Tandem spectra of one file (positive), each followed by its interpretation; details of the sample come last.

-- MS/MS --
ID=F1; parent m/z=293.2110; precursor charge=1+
55.0549  30% = C4H7+;
64.0968  24%;
67.0548  45% = C5H7+;
69.0704  40% = C5H9+;
79.0547  27% = C6H7+;
81.0703  100% = C6H9+;
83.0497  18% = C5H7O+;
83.0860  23% = C6H11+;
91.0545  32% = C7H7+;
93.0703  43% = C7H9+;
95.0494  37% = C6H7O+;
95.0859  50% = C7H11+;
97.0652  18% = C6H9O+;
97.1015  12% = C7H13+;
105.0701  43% = C8H9+;
107.0858  48% = C8H11+;
109.0650  44% = C7H9O+;
109.1013  36% = C8H13+;
117.0701  15% = C9H9+;
119.0856  47% = C9H11+;
121.1012  33%;
123.0805  22% = C8H11O+;
131.0855  20% = C10H11+;
133.1011  49%;
135.0804  14% = C9H11O+;
135.1168  19%;
137.0960  23% = C9H13O+;
145.1010  25%;
147.1167  31%;
149.0959  24% = C10H13O+;
151.1115  17% = C10H15O+;
159.1164  18% = C12H15+;
163.1115  17% = C11H15O+;
247.2056  13%;
275.2002  39% = C18H27O2+ loss of H2O;
293.2091  12% = precursor
Call: Lipid FA 18:3;O2 (C18H30O4, [M+H-H2O]+), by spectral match. Belongs to fatty acid. Retention time: 283 s.

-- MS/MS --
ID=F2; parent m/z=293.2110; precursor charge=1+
55.0185  17% = C3H3O+;
55.0549  38% = C4H7+;
67.0548  71% = C5H7+;
69.0704  45% = C5H9+;
79.0547  41% = C6H7+;
81.0704  100% = C6H9+;
83.0496  29% = C5H7O+;
83.0859  33% = C6H11+;
91.0546  37% = C7H7+;
93.0703  56% = C7H9+;
95.0494  43% = C6H7O+;
95.0858  75% = C7H11+;
97.0652  28% = C6H9O+;
97.1015  25% = C7H13+;
105.0701  48% = C8H9+;
107.0858  56% = C8H11+;
109.0649  31% = C7H9O+;
109.1014  50% = C8H13+;
111.0807  15% = C7H11O+;
119.0856  48% = C9H11+;
121.1013  48%;
123.0805  22% = C8H11O+;
123.1169  15% = C9H15+;
125.0962  17% = C8H13O+;
131.0854  24% = C10H11+;
133.1011  39%;
135.1168  32%;
137.0962  20% = C9H13O+;
145.1013  22%;
147.1168  35%;
149.0960  35% = C10H13O+;
151.1116  18% = C10H15O+;
159.1163  19% = C12H15+;
163.1117  18% = C11H15O+;
173.1324  15%;
275.1999  31% = C18H27O2+ loss of H2O
Call: [M+H-H2O]+ of FA 18:3;O2, C18H30O4; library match, given at the level the spectrum supports. Retention time: 282 s.

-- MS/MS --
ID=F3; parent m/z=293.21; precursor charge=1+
55.0549  34% = C4H7+;
57.0704  26%;
63.9390  58%;
67.0548  71% = C5H7+;
69.0339  24% = C4H5O+;
69.0704  44% = C5H9+;
71.0497  51% = C4H7O+;
79.0547  40% = C6H7+;
81.0703  100% = C6H9+;
83.0858  36% = C6H11+;
91.0545  48% = C7H7+;
93.0702  65% = C7H9+;
95.0493  36% = C6H7O+;
95.0858  80% = C7H11+;
97.0653  29% = C6H9O+;
105.0701  43% = C8H9+;
107.0858  80% = C8H11+;
109.0650  57% = C7H9O+;
109.1013  47% = C8H13+;
117.0698  24% = C9H9+;
119.0856  66% = C9H11+;
121.1012  47%;
123.0804  42% = C8H11O+;
131.0855  52% = C10H11+;
133.1012  59%;
135.0804  24% = C9H11O+;
135.1166  36%;
145.1008  48%;
147.1169  38%;
149.0959  36% = C10H13O+;
151.1113  35% = C10H15O+;
159.1167  28% = C12H15+;
173.1323  61%;
205.1585  38%;
275.1998  62% = C18H27O2+ loss of H2O;
293.2109  34% = precursor
Call: [M+H-H2O]+ of FA 18:3;O2, C18H30O4; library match, given at the level the spectrum supports. Retention time: 290 s.

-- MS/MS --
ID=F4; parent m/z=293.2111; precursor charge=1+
55.0549  42% = C4H7+;
57.0341  20% = C3H5O+;
67.0548  57% = C5H7+;
69.0340  18% = C4H5O+;
69.0704  58% = C5H9+;
71.0497  25% = C4H7O+;
79.0546  39% = C6H7+;
81.0703  100% = C6H9+;
83.0861  28% = C6H11+;
91.0547  37% = C7H7+;
93.0702  53% = C7H9+;
95.0495  49% = C6H7O+;
95.0858  63% = C7H11+;
97.0650  22% = C6H9O+;
97.1015  18% = C7H13+;
105.0699  47% = C8H9+;
107.0857  65% = C8H11+;
109.0649  29% = C7H9O+;
109.1014  38% = C8H13+;
117.0700  17% = C9H9+;
119.0856  60% = C9H11+;
121.1012  36%;
123.0804  25% = C8H11O+;
131.0857  36% = C10H11+;
133.1010  45%;
135.0802  20% = C9H11O+;
135.1168  21%;
145.1007  32%;
147.1163  37%;
149.0957  33% = C10H13O+;
151.1118  33% = C10H15O+;
159.1164  25% = C12H15+;
163.1117  25% = C11H15O+;
173.1321  33%;
275.2001  49% = C18H27O2+ loss of H2O;
293.2087  32% = precursor
Call: FA 18:3;O2, C18H30O4, [M+H-H2O]+ (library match). Retention time: 286 s.

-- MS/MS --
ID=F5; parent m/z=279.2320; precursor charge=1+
55.0549  15% = C4H7+;
57.0706  11% = C4H9+;
67.0548  75% = C5H7+;
69.0705  32% = C5H9+;
71.0861  8% = C5H11+;
79.0547  12% = C6H7+;
81.0703  100% = C6H9+;
83.0860  18% = C6H11+;
93.0703  26% = C7H9+;
95.0858  82% = C7H11+;
97.0649  6% = C6H9O+;
97.1015  7% = C7H13+;
105.0703  8% = C8H9+;
107.0857  26% = C8H11+;
109.0650  6%;
109.1014  40% = C8H13+;
111.0442  9%;
111.0807  7% = C7H11O+;
119.0856  8% = C9H11+;
121.1011  22%;
123.0805  7% = C8H11O+;
123.1170  21% = C9H15+;
131.0856  8% = C10H11+;
133.1012  11%;
135.0805  6% = C9H11O+;
135.1167  21%;
137.1325  11% = C10H17+;
145.1010  8%;
147.1168  8%;
149.0233  42%;
149.0967  6% = C10H13O+;
149.1318  13% = C11H17+;
159.1170  10%;
163.1118  8% = C11H15O+;
173.1328  8%;
279.2315  10% = precursor
Call: C18H32O3, seen as [M+H-H2O]+: FA 18:2;O. Belongs to fatty acid. Retention time: 289 s.

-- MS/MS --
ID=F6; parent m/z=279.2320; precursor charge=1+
55.0548  10% = C4H7+;
57.0704  16% = C4H9+;
61.0111  5%;
67.0548  69% = C5H7+;
69.0703  17% = C5H9+;
71.0862  29% = C5H11+;
79.0546  15% = C6H7+;
81.0703  100% = C6H9+;
83.0859  13% = C6H11+;
85.1017  20% = C6H13+;
91.0545  12% = C7H7+;
93.0702  30% = C7H9+;
95.0858  77% = C7H11+;
97.1015  6% = C7H13+;
99.0804  19% = C6H11O+;
105.0702  5% = C8H9+;
107.0857  24% = C8H11+;
109.0646  5% = C7H9O+;
109.1013  36% = C8H13+;
113.0962  19% = C7H13O+;
119.0856  6% = C9H11+;
121.1011  23%;
123.1167  15% = C9H15+;
131.0858  5% = C10H11+;
133.1016  19%;
135.0799  6%;
135.1165  17%;
136.1198  5%;
145.1013  5%;
147.1164  12%;
149.0231  86%;
149.1320  7% = C11H17+;
150.1355  5%;
173.1322  6%;
219.0564  6%;
279.2304  11% = precursor
Call: [M+H-H2O]+ of FA 18:2;O, C18H32O3; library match, given at the level the spectrum supports. Class: fatty acid. Retention time: 293 s.

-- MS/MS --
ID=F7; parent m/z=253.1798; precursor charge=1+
55.0548  7%;
57.0705  3% = C4H9+;
67.0548  12% = C5H7+;
69.0339  8%;
69.0704  11% = C5H9+;
71.0496  3%;
79.0546  15%;
81.0703  72% = C6H9+;
83.0860  9% = C6H11+;
91.0545  7% = C7H7+;
93.0702  19% = C7H9+;
95.0858  25% = C7H11+;
97.0653  3% = C6H9O+;
97.1013  5%;
105.0702  25% = C8H9+;
107.0856  27% = C8H11+;
109.0650  100% = C7H9O+;
109.1013  18% = C8H13+;
110.0685  6%;
111.0805  6% = C7H11O+;
119.0856  72% = C9H11+;
120.0889  7%;
121.1013  14%;
123.0806  10% = C8H11O+;
123.1168  7% = C9H15+;
125.0960  8% = C8H13O+;
133.1011  17%;
135.1169  6%;
137.0960  6% = C9H13O+;
147.1168  14%;
149.1324  5%;
161.1318  3% = C12H17+ loss of C3H8O3;
175.1472  3%;
189.1638  8% = C14H21+ loss of CH2O2 + H2O;
203.1790  11%;
235.1701  9% = C15H23O2+ loss of H2O
Call: Level 3: C15H24O3 | [M+H]+ | Walleminone or isomer | C=C1CC(O)C(O)C(C)C(=O)CC2C1CC2(C)C. (Lipids and lipid-like molecules / Prenol lipids). Retention time: 284 s.

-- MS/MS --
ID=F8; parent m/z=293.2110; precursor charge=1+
55.0549  11% = C4H7+;
67.0548  20% = C5H7+;
69.0704  14% = C5H9+;
79.0548  12% = C6H7+;
81.0703  34% = C6H9+;
83.0858  12% = C6H11+;
91.0544  13% = C7H7+;
93.0702  31% = C7H9+;
95.0494  14% = C6H7O+;
95.0858  31% = C7H11+;
97.0650  10% = C6H9O+;
105.0701  22% = C8H9+;
107.0858  35% = C8H11+;
109.0648  14% = C7H9O+;
109.1013  15% = C8H13+;
117.0702  10% = C9H9+;
119.0855  21% = C9H11+;
121.1011  17%;
123.0805  15% = C8H11O+;
131.0854  21% = C10H11+;
133.1012  27%;
135.0804  14% = C9H11O+;
135.1167  12%;
145.1009  19%;
147.1163  18%;
149.0960  21% = C10H13O+;
151.1113  11% = C10H15O+;
159.1164  18% = C12H15+;
163.1115  10% = C11H15O+;
173.1325  15% = C13H17+;
201.1268  13%;
219.1388  12%;
257.1886  15%;
275.2002  100% = C18H27O2+ loss of H2O;
276.2030  14%;
293.2103  31% = precursor
Call: [M+H-2H2O]+ of FA 18:2;O3, C18H32O5; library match, given at the level the spectrum supports. Belongs to fatty acid. Retention time: 293 s.

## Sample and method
Source: Euphorbiaceae
Instrument: Q-Exactive Plus
Preparation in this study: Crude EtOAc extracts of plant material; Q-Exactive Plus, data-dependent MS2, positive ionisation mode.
Sample: setting: New Caledonia; material: plant crude extract; extract: ethyl acetate; method: Q-Exactive Plus, ddMS2, positive mode
Title: New Caledonian Euphorbiaceae part1
